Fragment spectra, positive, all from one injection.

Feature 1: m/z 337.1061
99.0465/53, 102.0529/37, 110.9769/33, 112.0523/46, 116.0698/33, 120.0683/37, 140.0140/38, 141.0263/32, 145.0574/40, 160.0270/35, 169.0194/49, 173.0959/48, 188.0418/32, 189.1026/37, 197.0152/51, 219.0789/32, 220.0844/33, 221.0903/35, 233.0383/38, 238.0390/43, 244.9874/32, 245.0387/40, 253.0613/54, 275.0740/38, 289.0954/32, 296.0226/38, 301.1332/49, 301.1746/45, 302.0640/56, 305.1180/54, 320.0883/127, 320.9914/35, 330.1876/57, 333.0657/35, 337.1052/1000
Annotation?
No annotation. tR 2.4 min.

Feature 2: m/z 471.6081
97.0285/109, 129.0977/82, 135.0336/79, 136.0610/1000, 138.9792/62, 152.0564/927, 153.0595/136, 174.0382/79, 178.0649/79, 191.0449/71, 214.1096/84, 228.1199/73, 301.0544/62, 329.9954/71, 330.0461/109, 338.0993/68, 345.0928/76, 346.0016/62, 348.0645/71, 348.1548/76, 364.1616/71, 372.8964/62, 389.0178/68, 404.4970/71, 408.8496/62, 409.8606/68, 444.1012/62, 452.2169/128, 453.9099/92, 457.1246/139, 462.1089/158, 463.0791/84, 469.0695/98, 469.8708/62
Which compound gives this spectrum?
Unassigned. tR 2.4 min.

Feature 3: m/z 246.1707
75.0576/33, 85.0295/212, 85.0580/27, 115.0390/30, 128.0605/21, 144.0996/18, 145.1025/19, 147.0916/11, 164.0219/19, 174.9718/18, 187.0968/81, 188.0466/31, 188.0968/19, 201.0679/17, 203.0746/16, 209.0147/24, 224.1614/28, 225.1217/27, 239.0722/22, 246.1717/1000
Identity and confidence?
The ion is C12H24NO4+. tR 2.7 min.
Peaks:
246.1717 = C12H24NO4+ precursor
187.0968 = C9H15O4+ (loss of C3H9N)
115.0390 = C5H7O3+
85.0295 = C4H5O2+

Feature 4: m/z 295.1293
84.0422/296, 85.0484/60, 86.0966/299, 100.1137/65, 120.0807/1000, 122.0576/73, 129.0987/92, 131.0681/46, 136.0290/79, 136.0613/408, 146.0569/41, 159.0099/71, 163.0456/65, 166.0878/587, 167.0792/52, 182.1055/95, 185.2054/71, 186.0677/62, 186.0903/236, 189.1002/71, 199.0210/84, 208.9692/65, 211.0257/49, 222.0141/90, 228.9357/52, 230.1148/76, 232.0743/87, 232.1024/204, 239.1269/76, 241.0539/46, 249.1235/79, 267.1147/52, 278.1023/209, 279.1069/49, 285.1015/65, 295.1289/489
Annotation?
Best structure, with high confidence: Glutamylphenylalanine, NC(CCC(=O)NC(Cc1ccccc1)C(=O)O)C(=O)O (C14H18N2O5, [M+H]+). tR 2.7 min.
Peaks:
295.1289 = C14H19N2O5+ precursor
278.1023 = C14H16NO5+ (loss of NH3)
249.1235 = C13H17N2O3+ (loss of CH2O2)
239.1269 = C13H19O4+ (loss of CN2O)
186.0903 = C12H12NO+
136.0613 = C4H10NO4+
120.0807 = C8H10N+ phenylalanine immonium
86.0966 = C5H12N+
Ranked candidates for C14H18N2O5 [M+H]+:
Glutamylphenylalanine, NC(CCC(=O)NC(Cc1ccccc1)C(=O)O)C(=O)O (1.00)
none of these (0.00)

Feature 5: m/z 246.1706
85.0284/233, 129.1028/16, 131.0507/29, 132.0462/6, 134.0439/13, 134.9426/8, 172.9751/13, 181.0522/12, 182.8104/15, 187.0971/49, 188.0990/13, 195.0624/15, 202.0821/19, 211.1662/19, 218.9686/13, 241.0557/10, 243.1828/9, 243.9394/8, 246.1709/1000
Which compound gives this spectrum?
The ion is C12H24NO4+. tR 2.7 min.
Peaks:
246.1709 = C12H24NO4+ precursor
187.0971 = C9H15O4+ (loss of C3H9N)
134.0439 = C4H8NO4+
85.0284 = C4H5O2+

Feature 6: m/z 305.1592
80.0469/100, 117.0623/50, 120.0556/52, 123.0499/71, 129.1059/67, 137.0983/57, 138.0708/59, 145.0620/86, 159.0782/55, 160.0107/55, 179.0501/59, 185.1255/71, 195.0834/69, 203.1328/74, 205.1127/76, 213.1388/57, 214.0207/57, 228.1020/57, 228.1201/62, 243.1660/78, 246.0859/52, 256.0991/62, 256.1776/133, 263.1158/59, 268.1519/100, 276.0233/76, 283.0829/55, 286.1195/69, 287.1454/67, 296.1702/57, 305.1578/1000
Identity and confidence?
No annotation. tR 3.2 min.

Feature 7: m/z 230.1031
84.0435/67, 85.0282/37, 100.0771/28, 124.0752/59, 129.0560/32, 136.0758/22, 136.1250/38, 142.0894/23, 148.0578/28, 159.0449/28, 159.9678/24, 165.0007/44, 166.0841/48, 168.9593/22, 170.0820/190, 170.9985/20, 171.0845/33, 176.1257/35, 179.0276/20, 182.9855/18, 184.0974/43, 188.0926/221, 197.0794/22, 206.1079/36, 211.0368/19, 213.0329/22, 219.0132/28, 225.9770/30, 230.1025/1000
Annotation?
The ion is C10H16NO5+. tR 3.3 min.
Peaks:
230.1025 = C10H16NO5+ precursor
188.0926 = C8H14NO4+ (loss of C2H2O)
184.0974 = C9H14NO3+ (loss of CH2O2)
170.0820 = C8H12NO3+ (loss of C2H4O2)
159.0449 = C10H7O2+ (loss of H9NO3)
136.0758 = C8H10NO+ (loss of C2H6O4)
124.0752 = C7H10NO+
85.0282 = C4H5O2+
84.0435 = C4H6NO+

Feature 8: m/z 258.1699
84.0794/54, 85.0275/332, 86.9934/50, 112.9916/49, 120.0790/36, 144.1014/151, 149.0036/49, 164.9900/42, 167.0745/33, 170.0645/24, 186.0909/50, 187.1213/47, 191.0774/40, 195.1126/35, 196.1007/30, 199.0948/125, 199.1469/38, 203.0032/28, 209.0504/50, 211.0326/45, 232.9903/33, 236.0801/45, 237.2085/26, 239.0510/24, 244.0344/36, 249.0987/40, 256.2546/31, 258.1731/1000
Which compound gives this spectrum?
Lipid: CAR 6:1 (C13H23NO4, [M+H]+). tR 3.3 min.
Peaks:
199.0948 = C10H15O4+ (loss of C3H9N)
144.1014 = C7H14NO2+
85.0275 = C4H5O2+
84.0794 = C5H10N+

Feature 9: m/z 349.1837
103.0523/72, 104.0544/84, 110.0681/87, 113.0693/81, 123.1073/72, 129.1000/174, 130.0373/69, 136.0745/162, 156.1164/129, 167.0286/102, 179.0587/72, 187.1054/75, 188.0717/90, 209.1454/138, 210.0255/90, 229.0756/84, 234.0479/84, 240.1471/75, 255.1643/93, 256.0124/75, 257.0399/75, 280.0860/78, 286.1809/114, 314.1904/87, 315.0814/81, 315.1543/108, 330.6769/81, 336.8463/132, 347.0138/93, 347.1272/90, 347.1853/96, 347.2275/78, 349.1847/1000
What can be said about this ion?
Not annotated. tR 3.4 min.

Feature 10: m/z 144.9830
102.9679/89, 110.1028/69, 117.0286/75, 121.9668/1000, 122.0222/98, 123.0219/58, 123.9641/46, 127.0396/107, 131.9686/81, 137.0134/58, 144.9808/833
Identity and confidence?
No annotation. tR 3.4 min.

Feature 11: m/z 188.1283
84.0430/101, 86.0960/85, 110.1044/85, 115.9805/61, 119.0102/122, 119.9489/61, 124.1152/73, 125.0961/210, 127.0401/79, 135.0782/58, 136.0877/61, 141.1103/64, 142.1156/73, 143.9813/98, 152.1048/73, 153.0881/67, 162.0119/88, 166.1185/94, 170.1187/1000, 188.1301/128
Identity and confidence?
C9H18NO3+; most likely C9H17NO3 as [M+H]+. No structure assigned. tR 3.6 min.
Peaks:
188.1301 = C9H18NO3+ precursor
170.1187 = C9H16NO2+ (loss of H2O)
125.0961 = C8H13O+ (loss of CH5NO2)
86.0960 = C5H12N+
84.0430 = C4H6NO+

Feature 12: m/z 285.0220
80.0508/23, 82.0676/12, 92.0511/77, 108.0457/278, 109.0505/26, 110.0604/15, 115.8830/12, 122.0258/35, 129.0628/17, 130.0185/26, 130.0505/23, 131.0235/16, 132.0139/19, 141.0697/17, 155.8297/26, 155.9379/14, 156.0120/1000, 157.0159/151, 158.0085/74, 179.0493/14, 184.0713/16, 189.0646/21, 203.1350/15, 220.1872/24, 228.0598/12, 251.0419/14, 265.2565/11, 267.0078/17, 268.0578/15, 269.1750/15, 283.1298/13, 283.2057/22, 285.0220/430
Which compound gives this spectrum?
Sulfachloropyridazine, Nc1ccc(S(=O)(=O)Nc2ccc(Cl)nn2)cc1 or a close isomer (C10H9ClN4O2S, [M+H]+). tR 3.7 min.
Peaks:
285.0220 = C10H10ClN4O2S+ precursor
156.0120 = C6H6NO2S+
108.0457 = C6H6NO+
Ranked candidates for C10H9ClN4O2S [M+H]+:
Sulfachloropyridazine, Nc1ccc(S(=O)(=O)Nc2ccc(Cl)nn2)cc1 (0.44)
Sulfaclozine, Nc1ccc(S(=O)(=O)Nc2cncc(Cl)n2)cc1 (0.04)
none of these (0.52)

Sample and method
Sample origin: Mus musculus
Acquired on: Bruker impact HD (Q-TOF)
Preparation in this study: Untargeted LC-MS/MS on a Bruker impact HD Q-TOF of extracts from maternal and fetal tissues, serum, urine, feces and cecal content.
Sample metadata: material: fetal liver; time: embryonic day 17.5
Dataset: Maternal and fetal metabolites during MIA (mouse) Streptomycin/control E17.5
